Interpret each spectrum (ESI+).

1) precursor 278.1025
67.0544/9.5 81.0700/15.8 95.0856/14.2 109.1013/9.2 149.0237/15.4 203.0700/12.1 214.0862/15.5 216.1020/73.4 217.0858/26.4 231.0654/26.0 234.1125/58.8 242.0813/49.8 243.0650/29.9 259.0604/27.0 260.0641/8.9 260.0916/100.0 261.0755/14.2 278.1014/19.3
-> Ion formula C14H16NO5+; adduct and structure open. RT 2.3 min.
Peak assignments: 67.0544 C5H7+; 81.0700 C6H9+; 95.0856 C7H11+; 109.1013 C8H13+; 149.0237 C8H5O3+; 203.0700 C12H11O3+; 214.0862 C13H12NO2+; 216.1020 C13H14NO2+; 217.0858 C13H13O3+; 231.0654 C13H11O4+; 234.1125 C13H16NO3+; 242.0813 C14H12NO3+; 243.0650 C14H11O4+; 260.0916 C14H14NO4+; 261.0755 C14H13O5+; 278.1014 C14H16NO5+ (precursor)

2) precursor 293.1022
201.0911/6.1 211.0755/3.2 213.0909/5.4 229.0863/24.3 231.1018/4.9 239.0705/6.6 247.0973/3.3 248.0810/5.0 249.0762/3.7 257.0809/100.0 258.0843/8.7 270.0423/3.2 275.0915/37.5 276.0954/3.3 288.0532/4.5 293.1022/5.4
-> C15H16O6, [M+H]+: Altenuene or an isomer (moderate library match). COc1cc(O)c2c(c1)C1=CC(O)C(O)CC1(C)OC2=O. RT 2.3 min.
Peak assignments: 213.0909 C14H13O2+; 229.0863 C14H13O3+; 231.1018 C14H15O3+; 239.0705 C15H11O3+; 247.0973 C14H15O4+; 257.0809 C15H13O4+; 275.0915 C15H15O5+; 293.1022 C15H17O6+ (precursor)

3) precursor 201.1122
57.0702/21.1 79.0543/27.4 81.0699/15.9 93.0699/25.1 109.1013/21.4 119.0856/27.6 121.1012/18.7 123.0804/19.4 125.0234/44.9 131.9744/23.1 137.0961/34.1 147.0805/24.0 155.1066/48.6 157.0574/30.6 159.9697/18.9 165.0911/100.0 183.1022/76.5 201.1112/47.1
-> Ion formula C10H17O4+; adduct and structure open. RT 2.3 min.
Peak assignments: 57.0702 C4H9+; 79.0543 C6H7+; 81.0699 C6H9+; 93.0699 C7H9+; 109.1013 C8H13+; 119.0856 C9H11+; 123.0804 C8H11O+; 137.0961 C9H13O+; 147.0805 C10H11O+; 155.1066 C9H15O2+; 165.0911 C10H13O2+; 183.1022 C10H15O3+; 201.1112 C10H17O4+ (precursor)

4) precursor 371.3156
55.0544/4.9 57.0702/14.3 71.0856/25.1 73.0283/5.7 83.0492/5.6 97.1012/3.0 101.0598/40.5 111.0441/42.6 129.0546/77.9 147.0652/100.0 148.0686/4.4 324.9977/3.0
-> Putatively Di(2-ethylhexyl) adipate (C22H42O4, [M+H]+): CCCCC(CC)COC(=O)CCCCC(=O)OCC(CC)CCCC. RT 2.2 min.
Peak assignments: 55.0544 C4H7+; 57.0702 C4H9+; 71.0856 C5H11+; 101.0598 C5H9O2+; 111.0441 C6H7O2+; 129.0546 C6H9O3+; 147.0652 C6H11O4+

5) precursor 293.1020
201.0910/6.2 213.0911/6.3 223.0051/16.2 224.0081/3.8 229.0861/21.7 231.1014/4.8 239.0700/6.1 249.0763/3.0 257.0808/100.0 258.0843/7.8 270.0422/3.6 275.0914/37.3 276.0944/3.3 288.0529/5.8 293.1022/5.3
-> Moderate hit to Altenuene, COc1cc(O)c2c(c1)C1=CC(O)C(O)CC1(C)OC2=O; C15H16O6 as [M+H]+. The formula is firmer than the structure. RT 2.2 min.
Peak assignments: 213.0911 C14H13O2+; 229.0861 C14H13O3+; 231.1014 C14H15O3+; 239.0700 C15H11O3+; 257.0808 C15H13O4+; 275.0914 C15H15O5+; 293.1022 C15H17O6+ (precursor)

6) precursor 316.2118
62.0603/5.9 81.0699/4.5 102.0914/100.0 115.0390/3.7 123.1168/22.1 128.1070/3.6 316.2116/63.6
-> Likely formula C16H29NO5 ([M+H]+, ion C16H30NO5+). RT 2.2 min.
Chance of each structure for C16H29NO5 [M+H]+: COC(=O)CCC(=O)OCCN1C(C)(C)CC(O)CC1(C)C 11%; CC1(C)CC(OC(=O)CCCC(=O)O)CC(C)(C)N1CCO (in silico) 3%; COC(=O)CCC(=O)OC1CC(C)(C)N(CCO)C(C)(C)C1 (in silico) 3%; something else 83%
Peak assignments: 62.0603 C2H8NO+; 81.0699 C6H9+; 102.0914 C5H12NO+; 123.1168 C9H15+; 316.2116 C16H30NO5+ (precursor)

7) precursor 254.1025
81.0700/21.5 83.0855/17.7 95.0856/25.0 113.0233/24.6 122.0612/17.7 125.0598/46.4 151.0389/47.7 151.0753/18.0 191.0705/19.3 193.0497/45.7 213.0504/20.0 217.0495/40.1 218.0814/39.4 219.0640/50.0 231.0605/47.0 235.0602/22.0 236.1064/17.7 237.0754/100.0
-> Ion formula C12H16NO5+; adduct and structure open. RT 2.2 min.
Peak assignments: 81.0700 C6H9+; 83.0855 C6H11+; 95.0856 C7H11+; 113.0233 C5H5O3+; 125.0598 C7H9O2+; 151.0389 C8H7O3+; 151.0753 C9H11O2+; 191.0705 C11H11O3+; 193.0497 C10H9O4+; 218.0814 C12H12NO3+; 237.0754 C12H13O5+

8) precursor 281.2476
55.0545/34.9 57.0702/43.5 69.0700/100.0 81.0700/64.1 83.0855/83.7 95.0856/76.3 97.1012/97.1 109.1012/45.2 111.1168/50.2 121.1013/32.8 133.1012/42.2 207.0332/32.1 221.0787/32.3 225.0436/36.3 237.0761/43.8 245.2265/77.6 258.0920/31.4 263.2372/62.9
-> Ion formula C18H33O2+; adduct and structure open. RT 2.2 min.
Peak assignments: 55.0545 C4H7+; 57.0702 C4H9+; 69.0700 C5H9+; 81.0700 C6H9+; 83.0855 C6H11+; 95.0856 C7H11+; 97.1012 C7H13+; 109.1012 C8H13+; 111.1168 C8H15+; 133.1012 C10H13+; 245.2265 C18H29+; 263.2372 C18H31O+

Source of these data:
Sample origin: Alternaria
Acquired on: Q Exactive
Time: 3 weeks
Material: fungal culture extract
Method: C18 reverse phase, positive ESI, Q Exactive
Extract: ethyl acetate
Project: Chemical and Genetic Fungal Diversity
